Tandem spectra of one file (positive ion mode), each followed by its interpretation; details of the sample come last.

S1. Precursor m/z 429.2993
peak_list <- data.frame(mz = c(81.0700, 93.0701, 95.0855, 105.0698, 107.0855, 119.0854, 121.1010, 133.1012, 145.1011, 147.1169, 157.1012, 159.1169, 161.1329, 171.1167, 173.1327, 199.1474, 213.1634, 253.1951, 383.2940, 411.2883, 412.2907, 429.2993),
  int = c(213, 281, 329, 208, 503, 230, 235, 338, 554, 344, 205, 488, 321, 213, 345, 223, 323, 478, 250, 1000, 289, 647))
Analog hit: 1beta,3alpha,7alpha-Trihydroxy-5beta-cholan-24-oic Acid | CC(CCC(=O)O)C1CCC2C3C(O)CC4CC(O)CC(O)C4(C)C3CCC12C | [M+H-2H2O]+ | delta +56.0262 | +C3H4O. That gives C27H41O4+. The scaffold is a hypothesis. Eluted at 277 s.
Fragment ions: 95.0855 C7H11+ | 105.0698 C8H9+ | 107.0855 C8H11+ | 119.0854 C9H11+ | 121.1010 C9H13+ | 133.1012 C10H13+ | 145.1011 C11H13+ | 147.1169 C11H15+ | 157.1012 C12H13+ | 159.1169 C12H15+ | 161.1329 C12H17+ | 171.1167 C13H15+ | 173.1327 C13H17+ | 199.1474 C15H19+ | 213.1634 C16H21+ | 411.2883 C27H39O3+ | 429.2993 C27H41O4+ (precursor)

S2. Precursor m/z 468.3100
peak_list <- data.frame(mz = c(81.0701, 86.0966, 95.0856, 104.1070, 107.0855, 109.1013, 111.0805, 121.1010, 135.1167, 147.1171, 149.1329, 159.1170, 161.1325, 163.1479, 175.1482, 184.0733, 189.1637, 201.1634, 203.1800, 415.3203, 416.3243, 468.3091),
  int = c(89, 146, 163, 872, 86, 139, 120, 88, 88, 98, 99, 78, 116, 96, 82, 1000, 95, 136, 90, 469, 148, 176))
Lipid: LPC 14:0 (C22H46NO7P, [M+H]+). Eluted at 293 s.
Fragment ions: 81.0701 C6H9+ | 86.0966 C5H12N+ | 95.0856 C7H11+ | 104.1070 C5H14NO+ | 107.0855 C8H11+ | 109.1013 C8H13+ | 111.0805 C7H11O+ | 121.1010 C9H13+ | 135.1167 C10H15+ | 147.1171 C11H15+ | 149.1329 C11H17+ | 159.1170 C12H15+ | 161.1325 C12H17+ | 163.1479 C12H19+ | 175.1482 C13H19+ | 184.0733 C5H15NO4P+ | 189.1637 C14H21+ | 201.1634 C15H21+ | 203.1800 C15H23+ | 468.3091 C22H47NO7P+ (precursor)

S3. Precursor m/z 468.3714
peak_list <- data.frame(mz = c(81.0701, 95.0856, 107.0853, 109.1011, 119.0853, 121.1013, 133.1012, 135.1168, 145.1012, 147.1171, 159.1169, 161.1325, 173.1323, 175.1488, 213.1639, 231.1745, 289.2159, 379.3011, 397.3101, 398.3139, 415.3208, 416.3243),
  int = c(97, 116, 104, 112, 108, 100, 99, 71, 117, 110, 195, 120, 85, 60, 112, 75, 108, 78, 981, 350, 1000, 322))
[M+NH4]+, C27H46O5, C1C2C(C(O)CC3CC(O)CCC32C)C2CCC(C(C)CCCC(C)C(=O)O)C2(C)C1O, trihydroxycholestanoic acid [level 2]. Eluted at 299 s.
Fragment ions: 81.0701 C6H9+ | 95.0856 C7H11+ | 107.0853 C8H11+ | 109.1011 C8H13+ | 119.0853 C9H11+ | 121.1013 C9H13+ | 133.1012 C10H13+ | 135.1168 C10H15+ | 145.1012 C11H13+ | 147.1171 C11H15+ | 159.1169 C12H15+ | 161.1325 C12H17+ | 173.1323 C13H17+ | 213.1639 C16H21+ | 379.3011 C27H39O+ | 397.3101 C27H41O2+ | 415.3208 C27H43O3+

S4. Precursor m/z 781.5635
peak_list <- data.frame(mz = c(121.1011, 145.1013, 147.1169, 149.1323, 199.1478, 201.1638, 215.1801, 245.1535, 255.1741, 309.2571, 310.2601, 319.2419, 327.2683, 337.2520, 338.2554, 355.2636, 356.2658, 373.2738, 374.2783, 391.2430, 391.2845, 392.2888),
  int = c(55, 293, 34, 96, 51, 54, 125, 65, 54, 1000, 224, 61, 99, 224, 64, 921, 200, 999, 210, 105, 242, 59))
Composition C48H77O8+; not identified further. Likely class: Steroids and steroid derivatives. Eluted at 286 s.
Fragment ions: 121.1011 C9H13+ | 145.1013 C11H13+ | 149.1323 C11H17+ | 199.1478 C15H19+ | 201.1638 C15H21+ | 215.1801 C16H23+ | 245.1535 C16H21O2+ | 255.1741 C18H23O+ | 309.2571 C23H33+ | 319.2419 C24H31+ | 327.2683 C23H35O+ | 337.2520 C24H33O+ | 355.2636 C24H35O2+ | 373.2738 C24H37O3+ | 391.2430 C30H31+ | 391.2845 C24H39O4+

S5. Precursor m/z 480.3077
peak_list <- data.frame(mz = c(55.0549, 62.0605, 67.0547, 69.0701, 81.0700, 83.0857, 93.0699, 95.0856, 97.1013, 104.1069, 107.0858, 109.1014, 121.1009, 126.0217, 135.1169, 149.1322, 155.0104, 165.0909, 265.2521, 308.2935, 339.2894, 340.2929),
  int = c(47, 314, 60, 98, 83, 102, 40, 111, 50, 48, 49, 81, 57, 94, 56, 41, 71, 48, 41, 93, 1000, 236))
LPE 18:1, C23H46NO7P, [M+H]+; lysophosphatidylethanolamine by its class-specific fragments. Eluted at 311 s.
Fragment ions: 55.0549 C4H7+ | 62.0605 C2H8NO+ | 67.0547 C5H7+ | 69.0701 C5H9+ | 81.0700 C6H9+ | 83.0857 C6H11+ | 93.0699 C7H9+ | 95.0856 C7H11+ | 97.1013 C7H13+ | 107.0858 C8H11+ | 109.1014 C8H13+ | 121.1009 C9H13+ | 135.1169 C10H15+ | 149.1322 C11H17+ | 155.0104 C3H8O5P+ | 165.0909 C10H13O2+ | 265.2521 C18H33O+ | 308.2935 C20H38NO+ | 339.2894 C21H39O3+

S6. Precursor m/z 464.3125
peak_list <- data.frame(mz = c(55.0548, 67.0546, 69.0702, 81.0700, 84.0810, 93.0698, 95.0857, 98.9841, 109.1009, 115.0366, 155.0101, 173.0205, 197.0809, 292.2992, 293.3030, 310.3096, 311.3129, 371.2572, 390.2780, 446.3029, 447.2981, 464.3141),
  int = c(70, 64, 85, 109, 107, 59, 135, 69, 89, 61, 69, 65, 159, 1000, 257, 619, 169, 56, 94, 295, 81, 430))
Ion C23H47NO6P+, likely [M+H]+ of C23H46NO6P; structure open. Likely class: Glycerophospholipids. Eluted at 316 s.
Fragment ions: 55.0548 C4H7+ | 67.0546 C5H7+ | 69.0702 C5H9+ | 81.0700 C6H9+ | 84.0810 C5H10N+ | 93.0698 C7H9+ | 95.0857 C7H11+ | 98.9841 H4O4P+ | 109.1009 C8H13+ | 155.0101 C3H8O5P+ | 173.0205 C3H10O6P+ | 292.2992 C20H38N+ | 310.3096 C20H40NO+ | 371.2572 C17H40O6P+ | 390.2780 C20H41NO4P+ | 446.3029 C23H45NO5P+ | 464.3141 C23H47NO6P+ (precursor)
Ranked candidates for C23H46NO6P [M+H]+: CCCCCC=CCC=CCCCCCCCCNCCOP(=O)(O)OCC(O)CO (in silico): 13% | other: 87%

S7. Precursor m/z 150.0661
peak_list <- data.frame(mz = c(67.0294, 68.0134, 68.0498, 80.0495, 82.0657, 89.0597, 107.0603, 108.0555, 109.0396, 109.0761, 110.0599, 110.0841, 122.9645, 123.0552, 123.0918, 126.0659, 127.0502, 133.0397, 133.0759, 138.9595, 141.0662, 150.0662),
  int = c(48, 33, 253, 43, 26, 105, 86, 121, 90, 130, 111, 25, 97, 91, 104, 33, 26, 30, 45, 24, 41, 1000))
Composition C7H8N3O+; not identified further. Eluted at 376 s.
Fragment ions: 67.0294 C3H3N2+ | 68.0134 C3H2NO+ | 68.0498 C4H6N+ | 80.0495 C5H6N+ | 82.0657 C5H8N+ | 107.0603 C6H7N2+ | 108.0555 C5H6N3+ | 109.0396 C5H5N2O+ | 110.0599 C6H8NO+ | 123.0552 C6H7N2O+ | 133.0397 C7H5N2O+ | 150.0662 C7H8N3O+ (precursor)

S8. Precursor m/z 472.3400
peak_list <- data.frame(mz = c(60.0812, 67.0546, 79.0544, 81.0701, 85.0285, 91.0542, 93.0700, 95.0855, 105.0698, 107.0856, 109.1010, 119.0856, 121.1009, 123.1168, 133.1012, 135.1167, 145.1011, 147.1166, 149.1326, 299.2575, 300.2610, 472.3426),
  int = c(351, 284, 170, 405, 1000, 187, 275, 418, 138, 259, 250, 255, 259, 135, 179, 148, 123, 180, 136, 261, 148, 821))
Composition C29H46NO4+; not identified further. Likely class: Fatty Acyls. Eluted at 312 s.
Fragment ions: 60.0812 C3H10N+ | 67.0546 C5H7+ | 79.0544 C6H7+ | 81.0701 C6H9+ | 85.0285 C4H5O2+ | 91.0542 C7H7+ | 93.0700 C7H9+ | 95.0855 C7H11+ | 105.0698 C8H9+ | 107.0856 C8H11+ | 109.1010 C8H13+ | 119.0856 C9H11+ | 121.1009 C9H13+ | 123.1168 C9H15+ | 133.1012 C10H13+ | 135.1167 C10H15+ | 145.1011 C11H13+ | 147.1166 C11H15+ | 149.1326 C11H17+ | 299.2575 C18H35O3+ | 472.3426 C29H46NO4+ (precursor)

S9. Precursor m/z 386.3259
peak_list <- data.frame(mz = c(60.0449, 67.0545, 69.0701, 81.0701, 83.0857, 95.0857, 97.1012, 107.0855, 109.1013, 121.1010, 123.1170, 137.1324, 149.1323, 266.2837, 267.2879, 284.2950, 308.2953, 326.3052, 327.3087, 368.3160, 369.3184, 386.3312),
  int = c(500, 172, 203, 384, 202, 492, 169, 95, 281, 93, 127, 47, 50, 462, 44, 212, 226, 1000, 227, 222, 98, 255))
Composition C22H44NO4+; not identified further. Likely class: Carboxylic acids and derivatives. Eluted at 338 s.
Fragment ions: 60.0449 C2H6NO+ | 67.0545 C5H7+ | 69.0701 C5H9+ | 81.0701 C6H9+ | 83.0857 C6H11+ | 95.0857 C7H11+ | 97.1012 C7H13+ | 107.0855 C8H11+ | 109.1013 C8H13+ | 121.1010 C9H13+ | 123.1170 C9H15+ | 137.1324 C10H17+ | 149.1323 C11H17+ | 266.2837 C18H36N+ | 284.2950 C18H38NO+ | 308.2953 C20H38NO+ | 326.3052 C20H40NO2+ | 368.3160 C22H42NO3+ | 386.3312 C22H44NO4+ (precursor)

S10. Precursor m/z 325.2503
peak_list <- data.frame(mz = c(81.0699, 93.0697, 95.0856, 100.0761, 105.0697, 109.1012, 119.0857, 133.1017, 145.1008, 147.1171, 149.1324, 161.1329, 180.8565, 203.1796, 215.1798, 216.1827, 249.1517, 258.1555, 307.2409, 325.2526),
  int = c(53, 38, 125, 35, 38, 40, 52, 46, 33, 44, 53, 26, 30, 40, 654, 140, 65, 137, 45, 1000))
Composition C23H33O+; not identified further. Eluted at 284 s.
Fragment ions: 81.0699 C6H9+ | 93.0697 C7H9+ | 95.0856 C7H11+ | 105.0697 C8H9+ | 109.1012 C8H13+ | 119.0857 C9H11+ | 133.1017 C10H13+ | 145.1008 C11H13+ | 147.1171 C11H15+ | 149.1324 C11H17+ | 203.1796 C15H23+ | 215.1798 C16H23+ | 307.2409 C23H31+ | 325.2526 C23H33O+ (precursor)

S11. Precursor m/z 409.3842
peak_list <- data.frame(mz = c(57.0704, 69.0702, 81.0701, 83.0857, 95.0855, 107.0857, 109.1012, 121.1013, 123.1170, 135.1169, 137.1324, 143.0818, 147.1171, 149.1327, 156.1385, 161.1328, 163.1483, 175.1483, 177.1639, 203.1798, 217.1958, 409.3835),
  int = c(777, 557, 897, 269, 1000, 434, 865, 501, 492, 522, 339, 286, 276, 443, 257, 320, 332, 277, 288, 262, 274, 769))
Composition C30H49+; not identified further. Eluted at 345 s.
Fragment ions: 57.0704 C4H9+ | 69.0702 C5H9+ | 81.0701 C6H9+ | 83.0857 C6H11+ | 95.0855 C7H11+ | 107.0857 C8H11+ | 109.1012 C8H13+ | 121.1013 C9H13+ | 123.1170 C9H15+ | 135.1169 C10H15+ | 137.1324 C10H17+ | 147.1171 C11H15+ | 149.1327 C11H17+ | 161.1328 C12H17+ | 163.1483 C12H19+ | 175.1483 C13H19+ | 177.1639 C13H21+ | 203.1798 C15H23+ | 217.1958 C16H25+ | 409.3835 C30H49+ (precursor)

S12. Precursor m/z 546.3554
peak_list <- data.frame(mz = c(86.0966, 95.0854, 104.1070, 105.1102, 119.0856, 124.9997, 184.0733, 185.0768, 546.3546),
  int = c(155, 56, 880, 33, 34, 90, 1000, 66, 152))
Lipid: LPC 20:3 (C28H52NO7P, [M+H]+). Eluted at 310 s.
Fragment ions: 86.0966 C5H12N+ | 95.0854 C7H11+ | 104.1070 C5H14NO+ | 124.9997 C2H6O4P+ | 184.0733 C5H15NO4P+ | 546.3546 C28H53NO7P+ (precursor)

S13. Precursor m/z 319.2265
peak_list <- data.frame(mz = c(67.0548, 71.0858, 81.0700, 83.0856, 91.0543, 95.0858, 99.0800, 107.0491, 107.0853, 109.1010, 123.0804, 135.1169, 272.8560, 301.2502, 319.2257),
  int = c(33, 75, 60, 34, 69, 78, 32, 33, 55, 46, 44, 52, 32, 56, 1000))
Composition C18H32NaO3+; not identified further. Another ion of the same compound would help confirm this. Eluted at 321 s.
Fragment ions: 67.0548 C5H7+ | 71.0858 C5H11+ | 81.0700 C6H9+ | 83.0856 C6H11+ | 91.0543 C7H7+ | 95.0858 C7H11+ | 99.0800 C6H11O+ | 107.0491 C7H7O+ | 107.0853 C8H11+ | 109.1010 C8H13+ | 123.0804 C8H11O+ | 135.1169 C10H15+ | 319.2257 C18H32NaO3+ (precursor)

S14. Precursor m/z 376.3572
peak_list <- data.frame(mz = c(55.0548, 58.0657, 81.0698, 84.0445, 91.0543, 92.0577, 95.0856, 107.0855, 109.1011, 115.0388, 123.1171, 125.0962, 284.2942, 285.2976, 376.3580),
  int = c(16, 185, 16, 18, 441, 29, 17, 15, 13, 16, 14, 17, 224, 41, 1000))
Ion C25H46NO+, likely [M]+ of C25H46NO; structure open. Likely class: Benzene and substituted derivatives. Eluted at 294 s.
Fragment ions: 58.0657 C3H8N+ | 84.0445 C4H6NO+ | 91.0543 C7H7+ | 284.2942 C18H38NO+ | 376.3580 C25H46NO+ (precursor)
Ranked candidates for C25H46NO [M]+: C[N+](C)(CCCCCCCCCCCCCCCCO)Cc1ccccc1 (in silico): 18% | other: 82%

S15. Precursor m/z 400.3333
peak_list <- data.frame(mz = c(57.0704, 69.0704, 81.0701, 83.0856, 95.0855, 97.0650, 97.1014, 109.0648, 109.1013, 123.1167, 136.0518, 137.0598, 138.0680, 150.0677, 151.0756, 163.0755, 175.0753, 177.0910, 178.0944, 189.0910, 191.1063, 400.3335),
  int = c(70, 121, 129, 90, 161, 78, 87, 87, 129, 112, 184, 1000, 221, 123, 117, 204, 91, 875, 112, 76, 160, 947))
Level 4: C27H44O2+. Eluted at 344 s.
Fragment ions: 57.0704 C4H9+ | 69.0704 C5H9+ | 81.0701 C6H9+ | 83.0856 C6H11+ | 95.0855 C7H11+ | 97.0650 C6H9O+ | 97.1014 C7H13+ | 109.0648 C7H9O+ | 109.1013 C8H13+ | 123.1167 C9H15+ | 137.0598 C8H9O2+ | 151.0756 C9H11O2+ | 163.0755 C10H11O2+ | 175.0753 C11H11O2+ | 177.0910 C11H13O2+ | 189.0910 C12H13O2+ | 191.1063 C12H15O2+ | 400.3335 C27H44O2+ (precursor)

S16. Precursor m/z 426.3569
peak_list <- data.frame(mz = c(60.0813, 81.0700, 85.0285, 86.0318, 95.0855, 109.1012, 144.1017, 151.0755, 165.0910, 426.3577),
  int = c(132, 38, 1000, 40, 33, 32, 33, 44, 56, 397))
Composition C25H48NO4+; not identified further. Likely class: Fatty Acyls. Eluted at 324 s.
Fragment ions: 60.0813 C3H10N+ | 85.0285 C4H5O2+ | 151.0755 C9H11O2+ | 165.0910 C10H13O2+ | 426.3577 C25H48NO4+ (precursor)

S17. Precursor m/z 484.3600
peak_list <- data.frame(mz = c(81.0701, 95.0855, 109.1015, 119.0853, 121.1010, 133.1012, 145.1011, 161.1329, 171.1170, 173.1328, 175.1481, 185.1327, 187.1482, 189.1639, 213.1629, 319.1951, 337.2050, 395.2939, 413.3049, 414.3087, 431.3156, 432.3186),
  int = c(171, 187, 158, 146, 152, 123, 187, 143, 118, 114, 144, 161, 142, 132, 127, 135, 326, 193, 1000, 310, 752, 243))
Ion C27H50NO6+, likely [M+NH4]+ of C27H46O6; structure open. Likely class: Steroids and steroid derivatives. Eluted at 263 s.
Fragment ions: 81.0701 C6H9+ | 95.0855 C7H11+ | 109.1015 C8H13+ | 119.0853 C9H11+ | 121.1010 C9H13+ | 133.1012 C10H13+ | 145.1011 C11H13+ | 161.1329 C12H17+ | 171.1170 C13H15+ | 173.1328 C13H17+ | 175.1481 C13H19+ | 185.1327 C14H17+ | 187.1482 C14H19+ | 189.1639 C14H21+ | 213.1629 C16H21+ | 395.2939 C27H39O2+ | 413.3049 C27H41O3+ | 431.3156 C27H43O4+
Ranked candidates for C27H46O6 [M+NH4]+: CC(CCC(O)C(C)C(=O)O)C1CCC2C3C(O)CC4CC(O)CCC4(C)C3CC(O)C12C: 13% | CC(CCCC(C)(O)C(=O)O)C1CCC2C3C(O)CC4CC(O)CCC4(C)C3CC(O)C12C: 11% | CC(CCC(O)C(C)C(=O)O)C1C(O)CC2C3C(O)CC4CC(O)CCC4(C)C3CCC21C: 3% | other: 73%

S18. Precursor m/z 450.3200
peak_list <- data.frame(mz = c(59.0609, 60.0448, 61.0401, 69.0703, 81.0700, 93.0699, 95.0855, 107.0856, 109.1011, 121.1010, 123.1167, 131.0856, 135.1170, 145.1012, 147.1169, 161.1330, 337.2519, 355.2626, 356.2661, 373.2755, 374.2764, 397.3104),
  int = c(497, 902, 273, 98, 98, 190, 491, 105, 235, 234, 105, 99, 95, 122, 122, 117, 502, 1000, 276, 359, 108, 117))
Composition C26H44NO5+; not identified further. Likely class: Steroids and steroid derivatives. Eluted at 300 s.
Fragment ions: 69.0703 C5H9+ | 81.0700 C6H9+ | 93.0699 C7H9+ | 95.0855 C7H11+ | 107.0856 C8H11+ | 109.1011 C8H13+ | 121.1010 C9H13+ | 123.1167 C9H15+ | 131.0856 C10H11+ | 135.1170 C10H15+ | 145.1012 C11H13+ | 147.1169 C11H15+ | 161.1330 C12H17+ | 337.2519 C24H33O+ | 355.2626 C24H35O2+ | 373.2755 C24H37O3+

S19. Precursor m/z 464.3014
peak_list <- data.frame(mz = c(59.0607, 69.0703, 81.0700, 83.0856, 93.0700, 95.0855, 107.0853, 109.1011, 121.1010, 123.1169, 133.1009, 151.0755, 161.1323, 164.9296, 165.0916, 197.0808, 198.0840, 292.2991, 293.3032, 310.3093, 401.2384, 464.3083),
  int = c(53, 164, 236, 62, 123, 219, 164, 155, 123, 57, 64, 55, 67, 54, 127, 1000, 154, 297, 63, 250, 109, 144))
Composition C26H42NO6+; not identified further. Eluted at 318 s.
Fragment ions: 69.0703 C5H9+ | 81.0700 C6H9+ | 83.0856 C6H11+ | 93.0700 C7H9+ | 95.0855 C7H11+ | 107.0853 C8H11+ | 109.1011 C8H13+ | 121.1010 C9H13+ | 123.1169 C9H15+ | 133.1009 C10H13+ | 151.0755 C9H11O2+ | 161.1323 C12H17+ | 165.0916 C10H13O2+ | 197.0808 C10H13O4+ | 292.2991 C20H38N+

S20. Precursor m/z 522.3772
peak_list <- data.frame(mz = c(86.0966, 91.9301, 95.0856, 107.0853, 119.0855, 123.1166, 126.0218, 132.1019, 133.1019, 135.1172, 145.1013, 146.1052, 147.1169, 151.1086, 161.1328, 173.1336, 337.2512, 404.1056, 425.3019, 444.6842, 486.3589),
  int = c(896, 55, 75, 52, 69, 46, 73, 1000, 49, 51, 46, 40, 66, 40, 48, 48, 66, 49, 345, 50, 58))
Ion C30H52NO6+, likely [M+H]+ of C30H51NO6; structure open. Likely class: Steroids and steroid derivatives. Eluted at 260 s.
Fragment ions: 86.0966 C5H12N+ | 95.0856 C7H11+ | 107.0853 C8H11+ | 119.0855 C9H11+ | 123.1166 C9H15+ | 132.1019 C6H14NO2+ | 133.1019 C10H13+ | 135.1172 C10H15+ | 145.1013 C11H13+ | 147.1169 C11H15+ | 161.1328 C12H17+ | 173.1336 C13H17+ | 425.3019 C28H41O3+ | 486.3589 C30H48NO4+
Ranked candidates for C30H51NO6 [M+H]+: CC(C)CC(NC(=O)CCC(C)C1CCC2C3C(O)C(O)C4CC(O)CCC4(C)C3CCC12C)C(=O)O (in silico): 20% | Ile/Leu-gMCA, CCC(C)C(NC(=O)CCC(C)C1CCC2C3C(O)C(O)C4CC(O)CCC4(C)C3CCC12C)C(=O)O (in silico): 3% | other: 77%

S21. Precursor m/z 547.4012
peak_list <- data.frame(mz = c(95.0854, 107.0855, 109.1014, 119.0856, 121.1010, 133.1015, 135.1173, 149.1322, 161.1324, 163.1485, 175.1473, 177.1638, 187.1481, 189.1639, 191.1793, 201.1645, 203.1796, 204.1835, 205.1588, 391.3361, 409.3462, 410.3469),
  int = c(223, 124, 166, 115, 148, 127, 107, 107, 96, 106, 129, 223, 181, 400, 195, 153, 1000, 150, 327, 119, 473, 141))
Ion C33H55O6+, likely [M+H]+ of C33H54O6; structure open. Likely class: Prenol lipids. Eluted at 301 s.
Fragment ions: 95.0854 C7H11+ | 107.0855 C8H11+ | 109.1014 C8H13+ | 119.0856 C9H11+ | 121.1010 C9H13+ | 133.1015 C10H13+ | 135.1173 C10H15+ | 149.1322 C11H17+ | 161.1324 C12H17+ | 163.1485 C12H19+ | 175.1473 C13H19+ | 177.1638 C13H21+ | 187.1481 C14H19+ | 189.1639 C14H21+ | 191.1793 C14H23+ | 201.1645 C15H21+ | 203.1796 C15H23+ | 205.1588 C14H21O+ | 409.3462 C29H45O+
Ranked candidates for C33H54O6 [M+H]+: CC1(C)CCC2(C(=O)OCC(O)CO)CCC3(C)C(=CCC4C5(C)CC(O)C(O)C(C)(C)C5CCC43C)C2C1 (in silico): 8% | CC1CCC2(C(=O)OCC(O)CO)CCC3(C)C(=CCC4C5(C)CC(O)C(O)C(C)(C)C5CCC43C)C2C1C (in silico): 6% | other: 86%

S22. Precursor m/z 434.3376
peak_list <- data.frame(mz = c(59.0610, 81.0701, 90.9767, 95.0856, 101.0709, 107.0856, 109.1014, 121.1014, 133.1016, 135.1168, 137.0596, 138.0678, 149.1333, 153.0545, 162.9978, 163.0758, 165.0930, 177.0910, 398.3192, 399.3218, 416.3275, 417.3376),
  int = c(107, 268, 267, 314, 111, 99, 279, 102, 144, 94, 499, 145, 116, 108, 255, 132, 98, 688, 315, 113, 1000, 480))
Level 4: C25H43N3O3 | [M+H]+. Eluted at 331 s.
Fragment ions: 59.0610 C2H7N2+ | 81.0701 C6H9+ | 95.0856 C7H11+ | 101.0709 C4H9N2O+ | 107.0856 C8H11+ | 109.1014 C8H13+ | 121.1014 C9H13+ | 133.1016 C10H13+ | 135.1168 C10H15+ | 137.0596 C8H9O2+ | 149.1333 C11H17+ | 153.0545 C8H9O3+ | 163.0758 C10H11O2+ | 177.0910 C11H13O2+ | 398.3192 C25H40N3O+ | 416.3275 C25H42N3O2+

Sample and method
Organism: Mus musculus
Acquired on: Q Exactive
Preparation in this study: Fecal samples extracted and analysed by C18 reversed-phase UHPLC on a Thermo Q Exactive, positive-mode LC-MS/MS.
Sample: method: C18 RP UHPLC, Q Exactive, positive mode; treatment: control (no sleep disruption); time: day 4 of sleep disruption; medium: high-fat diet; material: feces; latitude and longitude as deposited: 42.06 N, 87.67 W; strain: C57BL/6N
Dataset: ONR MouseStudy
